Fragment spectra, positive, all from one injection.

{"spectrum": 1, "prec_mz": 120.0441, "charge": "1+", "peakList": [[65.039, 52, "C5H5+"], [92.049, 100, "C6H6N+"], [120.044, 43, "precursor"]]}
Assignment: 2-Aminobenzoic acid, Nc1ccccc1C(=O)O; C7H7NO2, [M+H-H2O]+. No standard was run. Retention time: 423 s.
Chance of each structure for C7H7NO2 [M+H-H2O]+: 2-Aminobenzoic acid, Nc1ccccc1C(=O)O (95%); none of these (5%)

{"spectrum": 2, "prec_mz": 120.0441, "charge": "1+", "peakList": [[65.039, 49, "C5H5+"], [92.049, 100, "C6H6N+"], [103.054, 2], [110.060, 3], [120.044, 44, "precursor"]]}
Assignment: 2-Aminobenzoic acid, Nc1ccccc1C(=O)O; C7H7NO2, [M+H-H2O]+. No standard was run. Retention time: 425 s.
Chance of each structure for C7H7NO2 [M+H-H2O]+: 2-Aminobenzoic acid, Nc1ccccc1C(=O)O (95%); none of these (5%)

{"spectrum": 3, "prec_mz": 245.1280, "charge": "1+", "peakList": [[86.097, 5, "C5H12N+"], [143.063, 2], [181.097, 2], [185.107, 30, "C12H13N2+"], [197.074, 3], [227.117, 64, "C14H15N2O+"], [245.128, 100, "precursor"]]}
Assignment: C14H17N2O2+; most likely C14H16N2O2 as [M+H]+. No structure assigned. Retention time: 426 s.
Chance of each structure for C14H16N2O2 [M+H]+: 3-[2-(2-phenylethyl)-1H-imidazol-5-yl]propanoic acid, O=C(O)CCc1cnc(CCc2ccccc2)[nH]1 (5%); 3-(4-benzyl-5-methyl-1H-imidazol-2-yl)propanoic acid, Cc1[nH]c(CCC(=O)O)nc1Cc1ccccc1 (5%); none of these (90%)

{"spectrum": 4, "prec_mz": 120.0441, "charge": "1+", "peakList": [[65.039, 55, "C5H5+"], [92.049, 100, "C6H6N+"], [103.054, 2], [110.060, 2], [120.044, 44, "precursor"]]}
Assignment: Ion formula C7H6NO+; adduct and structure open. Retention time: 427 s.

{"spectrum": 5, "prec_mz": 191.0844, "charge": "1+", "peakList": [[60.045, 4], [61.011, 4], [72.045, 24, "C3H6NO+"], [78.037, 16, "C2H8NS+"], [86.060, 3], [102.037, 18, "C4H8NS+"], [103.021, 59, "C4H7OS+"], [114.037, 13, "C5H8NS+"], [114.055, 100, "C5H8NO2+"], [120.047, 76, "C4H10NOS+"], [131.063, 11, "C5H11N2S+"], [132.047, 15, "C5H10NOS+"], [149.074, 49, "C5H13N2OS+"], [162.058, 2], [163.050, 3], [174.058, 10, "C7H12NO2S+"], [191.084, 30, "precursor"]]}
Assignment: Ion formula C7H15N2O2S+; adduct and structure open. Retention time: 427 s.

{"spectrum": 6, "prec_mz": 302.2069, "charge": "1+", "peakList": [[55.055, 5, "C4H7+"], [72.081, 100, "C4H10N+"], [78.983, 2], [85.866, 3], [85.874, 2], [86.097, 14, "C5H12N+"], [87.988, 2], [131.105, 2], [132.102, 25, "C6H14NO2+"], [143.117, 60, "C7H15N2O+"], [157.133, 3], [159.888, 2], [171.112, 73, "C8H15N2O2+"], [179.068, 3], [179.082, 2], [179.106, 4], [179.114, 3], [179.863, 3], [203.139, 35, "C9H19N2O3+"], [266.829, 2], [299.212, 2]]}
Assignment: C14H28N3O4+; most likely C14H27N3O4 as [M+H]+. No structure assigned. Retention time: 427 s.
Chance of each structure for C14H27N3O4 [M+H]+: Ala-Val-Ile, CCC(C)C(NC(=O)C(NC(=O)C(C)N)C(C)C)C(=O)O (17%); Ala-Val-Leu, CC(C)CC(NC(=O)C(NC(=O)C(C)N)C(C)C)C(=O)O (12%); none of these (71%)

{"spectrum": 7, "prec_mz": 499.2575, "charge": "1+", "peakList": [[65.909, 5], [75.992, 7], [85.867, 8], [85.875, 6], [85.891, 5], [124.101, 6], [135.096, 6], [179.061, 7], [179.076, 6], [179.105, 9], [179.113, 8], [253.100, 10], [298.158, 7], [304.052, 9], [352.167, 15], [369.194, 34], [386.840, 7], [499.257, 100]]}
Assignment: Unknown. Retention time: 429 s.

{"spectrum": 8, "prec_mz": 120.0441, "charge": "1+", "peakList": [[65.039, 53, "C5H5+"], [68.050, 2], [75.991, 2], [92.049, 100, "C6H6N+"], [103.054, 4], [120.044, 42, "precursor"]]}
Assignment: C7H6NO+; most likely C7H5NO as [M+H]+. No structure assigned. Retention time: 429 s.
Chance of each structure for C7H5NO [M+H]+: 2-Hydroxybenzonitrile, N#Cc1ccccc1O (48%); 4-Hydroxybenzonitrile, N#Cc1ccc(O)cc1 (21%); Anthranil, c1ccc2nocc2c1 (4%); none of these (27%)

{"spectrum": 9, "prec_mz": 196.1327, "charge": "1+", "peakList": [[56.050, 1], [83.073, 1], [107.085, 1, "C8H11+"], [108.081, 7, "C7H10N+"], [122.060, 1, "C7H8NO+"], [133.101, 1, "C10H13+"], [135.116, 1], [136.075, 3, "C8H10NO+"], [137.096, 1], [140.070, 19, "C7H10NO2+"], [150.127, 5, "C10H16N+"], [153.078, 5, "C8H11NO2+•"], [154.086, 23, "C8H12NO2+"], [161.096, 1], [168.138, 1], [178.122, 5, "C11H16NO+"], [179.106, 1, "C11H15O2+"], [196.133, 100, "precursor"]]}
Assignment: Ion formula C11H18NO2+; adduct and structure open. Retention time: 431 s.

{"spectrum": 10, "prec_mz": 243.1331, "charge": "1+", "peakList": [[84.045, 66, "C4H6NO+"], [86.097, 100, "C5H12N+"], [129.066, 7, "C5H9N2O2+"], [132.102, 72, "C6H14NO2+"], [141.066, 7], [197.128, 52, "C10H17N2O2+"], [243.133, 9, "precursor"]]}
Assignment: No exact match. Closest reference: Pyroglutamylvaline, CC(C)C(NC(=O)C1CCC(=O)N1)C(=O)O ([M+H]+ 229.1183), shifted by +14.0157 (+CH2). Ion C11H19N2O4+, neutral C11H18N2O4. Reads as one more CH2 (methylated form or homolog). Treat the relationship as a lead only. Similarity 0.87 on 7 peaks. Retention time: 432 s.

{"spectrum": 11, "prec_mz": 196.1327, "charge": "1+", "peakList": [[56.050, 2, "C3H6N+"], [68.050, 2, "C4H6N+"], [82.065, 5, "C5H8N+"], [83.073, 10], [84.081, 2, "C5H10N+"], [107.085, 4, "C8H11+"], [108.081, 3, "C7H10N+"], [112.075, 3, "C6H10NO+"], [122.096, 1, "C8H12N+"], [133.101, 3, "C10H13+"], [135.116, 1, "C10H15+"], [140.070, 17, "C7H10NO2+"], [150.127, 15, "C10H16N+"], [151.135, 1], [152.143, 2, "C10H18N+"], [153.078, 3, "C8H11NO2+•"], [154.086, 10, "C8H12NO2+"], [164.126, 3], [167.094, 3, "C9H13NO2+•"], [168.138, 1, "C10H18NO+"], [178.122, 8, "C11H16NO+"], [196.133, 100, "precursor"]]}
Assignment: Ion formula C11H18NO2+; adduct and structure open. Retention time: 433 s.

{"spectrum": 12, "prec_mz": 183.1124, "charge": "1+", "peakList": [[69.070, 2], [70.065, 2], [72.045, 3], [84.081, 4], [86.096, 22, "C5H12N+"], [87.055, 4], [96.081, 2], [98.096, 10, "C6H12N+"], [99.055, 10, "C4H7N2O+"], [127.123, 60, "C7H15N2+"], [155.117, 100, "C8H15N2O+"], [183.112, 8, "precursor"]]}
Assignment: Ion formula probably C9H15N2O2+. Retention time: 433 s.

{"spectrum": 13, "prec_mz": 243.1333, "charge": "1+", "peakList": [[62.937, 2], [68.932, 2], [70.065, 8, "C4H8N+"], [72.081, 4, "C4H10N+"], [84.044, 64, "C4H6NO+"], [85.883, 2], [86.096, 100, "C5H12N+"], [93.002, 3], [110.998, 3], [116.070, 3], [129.066, 9, "C5H9N2O2+"], [132.102, 74, "C6H14NO2+"], [141.065, 4, "C6H9N2O2+"], [144.102, 11, "C7H14NO2+"], [155.094, 3], [172.075, 6, "C11H10NO+"], [179.070, 2], [179.116, 5], [195.113, 4], [197.128, 48, "C10H17N2O2+"], [211.100, 3], [243.133, 13, "precursor"]]}
Assignment: Ion formula C11H19N2O4+; adduct and structure open. Class: Carboxylic acids and derivatives. Retention time: 434 s.

{"spectrum": 14, "prec_mz": 196.1327, "charge": "1+", "peakList": [[53.017, 2], [60.010, 2], [82.065, 3, "C5H8N+"], [83.073, 5], [85.919, 4], [91.085, 2], [104.012, 2], [107.085, 4, "C8H11+"], [108.080, 6, "C7H10N+"], [112.050, 4], [113.034, 3], [118.920, 2], [128.161, 2], [140.070, 15, "C7H10NO2+"], [150.128, 10, "C10H16N+"], [154.086, 13, "C8H12NO2+"], [169.127, 3], [178.122, 9, "C11H16NO+"], [178.940, 3], [178.948, 4], [179.878, 3], [196.133, 100, "precursor"]]}
Assignment: Ion formula C11H18NO2+; adduct and structure open. Retention time: 435 s.

{"spectrum": 15, "prec_mz": 397.2071, "charge": "1+", "peakList": [[70.065, 100, "C4H8N+"], [169.097, 5, "C8H13N2O2+"], [183.149, 10, "C10H19N2O+"], [229.154, 24, "C11H21N2O3+"], [266.113, 12, "C12H16N3O4+"], [282.180, 3], [351.202, 27, "C17H27N4O4+"], [379.197, 5, "C18H27N4O5+"], [397.208, 5, "precursor"]]}
Assignment: C18H29N4O6+; most likely C18H28N4O6 as [M+H]+. No structure assigned. Class: Polypeptides. Retention time: 435 s.
Chance of each structure for C18H28N4O6 [M+H]+: CCC(C)C(NC(=O)C1CCCN1C(=O)CNC(=O)C1CCC(=O)N1)C(=O)O (in silico) (11%); CC(C)CC(NC(=O)C1CCCN1C(=O)CNC(=O)C1CCC(=O)N1)C(=O)O (in silico) (3%); none of these (86%)

{"spectrum": 16, "prec_mz": 393.1503, "charge": "1+", "peakList": [[84.081, 100, "C5H10N+"], [101.042, 12, "C5H9S+"], [126.091, 2], [129.102, 11, "C6H13N2O+"], [130.086, 3], [171.112, 4], [172.096, 3], [177.040, 37, "C7H13OS2+"], [189.123, 11, "C8H17N2O3+"], [205.035, 24, "C8H13O2S2+"], [224.063, 4], [270.097, 4, "C13H20NOS2+"], [288.108, 99, "C13H22NO2S2+"], [304.047, 4], [333.129, 2], [351.140, 12, "C14H27N2O4S2+"], [375.140, 29, "C16H27N2O4S2+"], [393.150, 94, "precursor"]]}
Assignment: C16H29N2O5S2+; most likely C16H28N2O5S2 as [M+H]+. No structure assigned. Retention time: 436 s.

{"spectrum": 17, "prec_mz": 397.2437, "charge": "1+", "peakList": [[70.065, 87, "C4H8N+"], [86.097, 20, "C5H12N+"], [99.055, 3], [116.070, 24, "C5H10NO2+"], [127.123, 3], [131.054, 2], [139.086, 7, "C7H11N2O+"], [141.102, 23, "C7H13N2O+"], [167.081, 4], [169.097, 100, "C8H13N2O2+"], [169.133, 3], [183.112, 8, "C9H15N2O2+"], [183.149, 3], [215.138, 27, "C10H19N2O3+"], [226.101, 4], [229.154, 24, "C11H21N2O3+"], [280.165, 5, "C14H22N3O3+"], [282.180, 50, "C14H24N3O3+"], [284.160, 6, "C13H22N3O4+"], [351.202, 6, "C17H27N4O4+"], [351.238, 5, "C18H31N4O3+"], [397.243, 52, "precursor"]]}
Assignment: C19H33N4O5+; most likely C19H32N4O5 as [M+H]+. No structure assigned. Retention time: 439 s.
Chance of each structure for C19H32N4O5 [M+H]+: CC(C)CC(NC(=O)C1CCCN1C(=O)C(C)N)C(=O)N1CCCC1C(=O)O (in silico) (9%); CCC(C)C(NC(=O)C1CCCN1C(=O)C(C)N)C(=O)N1CCCC1C(=O)O (in silico) (6%); none of these (85%)

{"spectrum": 18, "prec_mz": 160.0752, "charge": "1+", "peakList": [[91.054, 1, "C7H7+"], [115.054, 5, "C9H7+"], [117.057, 10, "C8H7N+•"], [118.065, 46, "C8H8N+"], [130.065, 6, "C9H8N+ indolylmethyl (quinolinium)"], [131.073, 5, "C9H9N+•"], [132.080, 42, "C9H10N+"], [142.065, 9, "C10H8N+"], [160.075, 100, "precursor"]]}
Assignment: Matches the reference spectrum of Indole-3-acetaldehyde. Formula C10H9NO, ion [M+H]+, structure O=CCc1c[nH]c2ccccc12. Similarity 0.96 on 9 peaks. Retention time: 440 s.

{"spectrum": 19, "prec_mz": 118.0648, "charge": "1+", "peakList": [[58.066, 10], [59.073, 8], [65.039, 2], [91.054, 81, "C7H7+"], [118.065, 100, "precursor"]]}
Assignment: Ion formula C8H8N+; adduct and structure open. Class: Indoles and derivatives. May be an in-source fragment. Retention time: 443 s.

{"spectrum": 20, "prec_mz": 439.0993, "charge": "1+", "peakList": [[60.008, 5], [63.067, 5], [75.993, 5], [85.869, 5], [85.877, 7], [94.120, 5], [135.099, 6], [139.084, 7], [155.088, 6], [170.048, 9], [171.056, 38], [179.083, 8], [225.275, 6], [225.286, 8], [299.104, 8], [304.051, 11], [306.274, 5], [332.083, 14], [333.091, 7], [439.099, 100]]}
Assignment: Not annotated. Retention time: 443 s.

{"spectrum": 21, "prec_mz": 160.0753, "charge": "1+", "peakList": [[66.067, 1], [72.081, 2], [75.996, 1], [77.062, 1], [115.054, 6, "C9H7+"], [117.057, 12, "C8H7N+•"], [118.065, 47, "C8H8N+"], [124.062, 1], [130.065, 4, "C9H8N+ indolylmethyl (quinolinium)"], [131.073, 5], [132.080, 55, "C9H10N+"], [142.065, 8, "C10H8N+"], [160.075, 100, "precursor"]]}
Assignment: Level 2: Indole-3-acetaldehyde | C10H9NO | [M+H]+ | c1[nH]c2ccccc2c1CC=O Regioisomers cannot be ruled out by MS2. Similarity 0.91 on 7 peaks. Retention time: 444 s.

{"spectrum": 22, "prec_mz": 411.2592, "charge": "1+", "peakList": [[56.050, 4], [70.065, 62, "C4H8N+"], [72.081, 3], [98.096, 4, "C6H12N+"], [112.112, 4, "C7H14N+"], [113.071, 2], [141.138, 4], [153.102, 23, "C8H13N2O+"], [169.133, 25, "C9H17N2O+"], [181.097, 13, "C9H13N2O2+"], [197.128, 31, "C10H17N2O2+"], [213.122, 3], [215.138, 100, "C10H19N2O3+"], [224.084, 4], [294.181, 3], [298.175, 24, "C14H24N3O4+"], [304.037, 2], [304.055, 3], [365.254, 5, "C19H33N4O3+"], [393.248, 4], [411.259, 46, "precursor"]]}
Assignment: C20H35N4O5+; most likely C20H34N4O5 as [M+H]+. No structure assigned. Class: Polypeptides. Retention time: 444 s.

{"spectrum": 23, "prec_mz": 411.2596, "charge": "1+", "peakList": [[63.017, 7], [70.065, 60, "C4H8N+"], [85.876, 9], [85.881, 8], [124.081, 7], [153.102, 22, "C8H13N2O+"], [169.133, 21, "C9H17N2O+"], [169.221, 8], [179.123, 10], [181.097, 11, "C9H13N2O2+"], [185.110, 7], [186.980, 7], [197.128, 28, "C10H17N2O2+"], [213.122, 7, "C10H17N2O3+"], [215.139, 100, "C10H19N2O3+"], [298.175, 20, "C14H24N3O4+"], [304.042, 7], [411.259, 42, "precursor"]]}
Assignment: C20H35N4O5+; most likely C20H34N4O5 as [M+H]+. No structure assigned. Retention time: 447 s.

{"spectrum": 24, "prec_mz": 295.2739, "charge": "1+", "peakList": [[69.070, 2, "C5H9+"], [70.065, 4, "C4H8N+"], [75.990, 2], [80.024, 2], [86.096, 46, "C5H12N+"], [86.914, 2], [94.086, 2], [96.081, 4, "C6H10N+"], [97.076, 2], [110.096, 2, "C7H12N+"], [135.095, 2], [135.116, 7, "C10H15+"], [150.127, 3, "C10H16N+"], [175.148, 3], [177.118, 2], [192.174, 29, "C13H22N+"], [210.185, 9, "C13H24NO+"], [217.855, 2], [285.237, 2], [295.274, 100, "precursor"]]}
Assignment: Ion formula probably C18H35N2O+. Retention time: 447 s.

{"spectrum": 25, "prec_mz": 534.2910, "charge": "1+", "peakList": [[70.065, 76, "C4H8N+"], [71.087, 2], [82.011, 2], [85.864, 3], [86.097, 21, "C5H12N+"], [116.070, 11, "C5H10NO2+"], [119.963, 3], [124.157, 3], [179.006, 3], [179.109, 5], [179.118, 3], [211.143, 4], [213.123, 100, "C10H17N2O3+"], [250.772, 3], [304.041, 5], [304.056, 3], [326.206, 19, "C16H28N3O4+"], [336.347, 2], [356.056, 3], [469.218, 2], [521.180, 3], [534.291, 23, "precursor"]]}
Assignment: C26H40N5O7+; most likely C26H39N5O7 as [M+H]+. No structure assigned. Retention time: 455 s.

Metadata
Method: positive ionization, MS/MS, C18 HPLC-HRMS
Run type: pooled QC
Project: Comparative metabolomics with Metaboseek reveals functions of peroxisomal alpha-oxidation in C. elegans
Tags: metabolomics, C. elegans, alpha-oxidation, beta-oxidation, peroxisome, comparative
